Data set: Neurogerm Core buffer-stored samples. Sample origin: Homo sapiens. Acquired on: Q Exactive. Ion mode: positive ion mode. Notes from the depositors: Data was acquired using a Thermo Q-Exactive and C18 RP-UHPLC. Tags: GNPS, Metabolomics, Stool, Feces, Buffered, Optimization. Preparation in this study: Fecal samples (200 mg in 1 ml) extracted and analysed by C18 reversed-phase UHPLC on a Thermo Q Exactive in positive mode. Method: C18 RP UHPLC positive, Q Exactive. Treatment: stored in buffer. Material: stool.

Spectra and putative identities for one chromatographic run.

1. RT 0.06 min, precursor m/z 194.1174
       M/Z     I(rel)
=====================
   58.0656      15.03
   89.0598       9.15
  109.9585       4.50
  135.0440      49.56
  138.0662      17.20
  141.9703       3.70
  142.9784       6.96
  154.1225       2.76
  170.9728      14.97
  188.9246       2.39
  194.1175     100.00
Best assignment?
Ion formula C11H16NO2+; adduct and structure open.
Peaks:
  m/z 58.0656 C3H8N+
  m/z 135.0440 C8H7O2+
  m/z 194.1175 C11H16NO2+ (precursor)
Chance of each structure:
  4-[2-(methylamino)propyl]benzoic acid, CNC(C)Cc1ccc(C(=O)O)cc1 as [M+H]+: 6%
  3,4-Methylenedioxy-N-methylamphetamine (MDMA), CNC(C)Cc1ccc2c(c1)OCO2 as [M+H]+: 6%
  (4-carboxyphenyl)methyl-trimethylazanium, C[N+](C)(C)Cc1ccc(C(=O)O)cc1 as [M]+: 5%
  not listed: 83%

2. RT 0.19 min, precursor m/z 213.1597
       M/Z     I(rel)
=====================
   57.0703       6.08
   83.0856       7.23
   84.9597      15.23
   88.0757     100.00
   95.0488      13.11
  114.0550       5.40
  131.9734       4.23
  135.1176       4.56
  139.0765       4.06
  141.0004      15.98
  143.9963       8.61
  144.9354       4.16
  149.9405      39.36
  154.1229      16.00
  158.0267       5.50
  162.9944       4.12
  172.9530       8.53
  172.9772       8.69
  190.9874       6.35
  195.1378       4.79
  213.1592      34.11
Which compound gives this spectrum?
Ion C11H21N2O2+, likely [M+H]+ of C11H20N2O2; structure open.
Peaks:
  m/z 57.0703 C4H9+
  m/z 83.0856 C6H11+
  m/z 88.0757 C4H10NO+
  m/z 95.0488 C6H7O+
  m/z 114.0550 C5H8NO2+
  m/z 135.1176 C10H15+
  m/z 154.1229 C9H16NO+
  m/z 213.1592 C11H21N2O2+ (precursor)

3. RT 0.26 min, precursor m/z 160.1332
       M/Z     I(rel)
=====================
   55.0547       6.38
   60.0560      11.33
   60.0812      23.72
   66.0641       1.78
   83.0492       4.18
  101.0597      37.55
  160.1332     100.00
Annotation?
Ion formula C8H18NO2+; adduct and structure open.
Peaks:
  m/z 55.0547 C4H7+
  m/z 60.0812 C3H10N+
  m/z 83.0492 C5H7O+
  m/z 101.0597 C5H9O2+
  m/z 160.1332 C8H18NO2+ (precursor)

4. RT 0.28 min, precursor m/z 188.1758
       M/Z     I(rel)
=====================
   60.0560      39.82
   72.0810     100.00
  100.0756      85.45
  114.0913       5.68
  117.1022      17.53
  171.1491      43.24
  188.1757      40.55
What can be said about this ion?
C9H21N3O, seen as [M+H]+. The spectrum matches N1-Acetylspermidine, CC(=O)NCCCNCCCCN (MSI level 2).
Peaks:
  m/z 72.0810 C4H10N+ (piece *CCCCN)
  m/z 100.0756 C5H10NO+ (piece *CCCNC(C)=O)
  m/z 114.0913 C6H12NO+
  m/z 117.1022 C5H13N2O+ (piece *NCCCNC(C)=O)
  m/z 171.1491 C9H19N2O+
  m/z 188.1757 C9H22N3O+ (precursor)

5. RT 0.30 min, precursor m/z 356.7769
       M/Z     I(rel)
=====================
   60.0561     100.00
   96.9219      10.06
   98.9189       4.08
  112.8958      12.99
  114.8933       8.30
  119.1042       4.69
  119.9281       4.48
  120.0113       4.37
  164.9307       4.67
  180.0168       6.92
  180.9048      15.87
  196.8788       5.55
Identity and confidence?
No confident match or formula.

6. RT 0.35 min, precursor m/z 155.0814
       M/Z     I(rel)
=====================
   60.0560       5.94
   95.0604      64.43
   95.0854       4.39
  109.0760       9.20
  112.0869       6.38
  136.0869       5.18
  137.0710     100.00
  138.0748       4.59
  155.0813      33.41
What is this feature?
Ion C7H11N2O2+, likely [M+H]+ of C7H10N2O2; structure open.
Peaks:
  m/z 95.0604 C5H7N2+
  m/z 109.0760 C6H9N2+
  m/z 137.0710 C7H9N2O+
  m/z 155.0813 C7H11N2O2+ (precursor)

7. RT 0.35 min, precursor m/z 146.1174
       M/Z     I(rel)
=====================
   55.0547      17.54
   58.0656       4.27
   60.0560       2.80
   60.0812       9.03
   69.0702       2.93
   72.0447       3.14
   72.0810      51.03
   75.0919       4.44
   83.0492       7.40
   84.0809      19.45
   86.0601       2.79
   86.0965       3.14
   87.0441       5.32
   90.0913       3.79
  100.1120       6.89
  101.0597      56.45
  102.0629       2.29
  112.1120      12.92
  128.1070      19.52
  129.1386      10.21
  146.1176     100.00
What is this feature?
Ion formula C7H16NO2+; adduct and structure open.
Peaks:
  m/z 55.0547 C4H7+
  m/z 58.0656 C3H8N+
  m/z 60.0812 C3H10N+
  m/z 69.0702 C5H9+
  m/z 72.0447 C3H6NO+
  m/z 72.0810 C4H10N+
  m/z 83.0492 C5H7O+
  m/z 84.0809 C5H10N+
  m/z 86.0601 C4H8NO+
  m/z 86.0965 C5H12N+
  m/z 87.0441 C4H7O2+
  m/z 90.0913 C4H12NO+
  m/z 100.1120 C6H14N+
  m/z 101.0597 C5H9O2+
  m/z 128.1070 C7H14NO+
  m/z 146.1176 C7H16NO2+ (precursor)

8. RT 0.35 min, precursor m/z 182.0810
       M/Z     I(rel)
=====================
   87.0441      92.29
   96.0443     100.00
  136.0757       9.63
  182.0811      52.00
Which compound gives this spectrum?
Ion formula C9H12NO3+; adduct and structure open.
Peaks:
  m/z 87.0441 C4H7O2+
  m/z 96.0443 C5H6NO+
  m/z 136.0757 C8H10NO+
  m/z 182.0811 C9H12NO3+ (precursor)
Chance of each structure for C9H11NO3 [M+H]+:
  4-(4-oxo-1-pyridinyl)butanoic acid, O=C(O)CCCn1ccc(=O)cc1: 6%
  4-(2-oxo-1-pyridinyl)butanoic acid, O=C(O)CCCn1ccccc1=O: 4%
  O=C([O-])CCC[n+]1cccc(O)c1 (in silico): 4%
  not listed: 86%

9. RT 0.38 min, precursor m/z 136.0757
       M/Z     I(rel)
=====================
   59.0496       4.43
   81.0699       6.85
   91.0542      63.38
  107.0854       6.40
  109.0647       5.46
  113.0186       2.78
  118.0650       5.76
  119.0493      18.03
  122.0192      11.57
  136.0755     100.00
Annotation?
Ion formula C8H10NO+; adduct and structure open.
Peaks:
  m/z 59.0496 C3H7O+
  m/z 81.0699 C6H9+
  m/z 91.0542 C7H7+
  m/z 109.0647 C7H9O+
  m/z 118.0650 C8H8N+
  m/z 119.0493 C8H7O+
  m/z 136.0755 C8H10NO+ (precursor)

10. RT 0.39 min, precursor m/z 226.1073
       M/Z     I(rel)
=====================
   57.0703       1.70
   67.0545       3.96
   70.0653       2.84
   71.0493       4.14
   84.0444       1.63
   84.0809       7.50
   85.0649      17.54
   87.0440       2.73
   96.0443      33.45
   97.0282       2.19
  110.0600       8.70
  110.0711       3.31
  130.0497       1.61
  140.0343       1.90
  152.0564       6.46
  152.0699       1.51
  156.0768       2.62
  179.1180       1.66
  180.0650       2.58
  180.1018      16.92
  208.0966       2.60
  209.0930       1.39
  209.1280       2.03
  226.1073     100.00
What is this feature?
Ion formula C11H16NO4+; adduct and structure open.
Peaks:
  m/z 57.0703 C4H9+
  m/z 67.0545 C5H7+
  m/z 70.0653 C4H8N+
  m/z 71.0493 C4H7O+
  m/z 84.0444 C4H6NO+
  m/z 84.0809 C5H10N+
  m/z 85.0649 C5H9O+
  m/z 87.0440 C4H7O2+
  m/z 96.0443 C5H6NO+
  m/z 97.0282 C5H5O2+
  m/z 110.0600 C6H8NO+
  m/z 130.0497 C5H8NO3+
  m/z 140.0343 C6H6NO3+
  m/z 152.0699 C8H10NO2+
  m/z 180.0650 C9H10NO3+
  m/z 180.1018 C10H14NO2+
  m/z 208.0966 C11H14NO3+
  m/z 226.1073 C11H16NO4+ (precursor)
Chance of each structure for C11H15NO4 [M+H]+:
  O=C(O)C1CCCN1Cc1ccc(CO)o1: 11%
  not listed: 89%

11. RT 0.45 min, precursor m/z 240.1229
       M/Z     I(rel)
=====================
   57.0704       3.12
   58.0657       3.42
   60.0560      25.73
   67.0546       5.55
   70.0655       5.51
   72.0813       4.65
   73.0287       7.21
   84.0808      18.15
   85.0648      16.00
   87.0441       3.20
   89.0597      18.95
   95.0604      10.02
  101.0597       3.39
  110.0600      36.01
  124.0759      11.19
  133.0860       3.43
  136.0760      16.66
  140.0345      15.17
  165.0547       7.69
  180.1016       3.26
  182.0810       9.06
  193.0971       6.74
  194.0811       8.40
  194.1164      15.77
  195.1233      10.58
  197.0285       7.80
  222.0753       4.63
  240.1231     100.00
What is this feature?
Ion formula C12H18NO4+; adduct and structure open.
Peaks:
  m/z 57.0704 C4H9+
  m/z 58.0657 C3H8N+
  m/z 67.0546 C5H7+
  m/z 70.0655 C4H8N+
  m/z 72.0813 C4H10N+
  m/z 73.0287 C3H5O2+
  m/z 84.0808 C5H10N+
  m/z 85.0648 C5H9O+
  m/z 87.0441 C4H7O2+
  m/z 89.0597 C4H9O2+
  m/z 101.0597 C5H9O2+
  m/z 110.0600 C6H8NO+
  m/z 124.0759 C7H10NO+
  m/z 133.0860 C6H13O3+
  m/z 136.0760 C8H10NO+
  m/z 140.0345 C6H6NO3+
  m/z 165.0547 C9H9O3+
  m/z 180.1016 C10H14NO2+
  m/z 182.0810 C9H12NO3+
  m/z 194.0811 C10H12NO3+
  m/z 240.1231 C12H18NO4+ (precursor)

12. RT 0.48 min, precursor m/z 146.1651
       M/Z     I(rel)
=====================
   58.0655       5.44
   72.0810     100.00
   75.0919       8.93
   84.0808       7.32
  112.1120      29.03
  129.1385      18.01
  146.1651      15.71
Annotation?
spermidine, C7H19N3, [M+H]+, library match (level 2). SMILES NCCCCNCCCN Stereochemistry is not determined.
Peaks:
  m/z 58.0655 C3H8N+
  m/z 72.0810 C4H10N+ (piece *CCCCN)
  m/z 75.0919 C3H11N2+
  m/z 129.1385 C7H17N2+
  m/z 146.1651 C7H20N3+ (precursor)
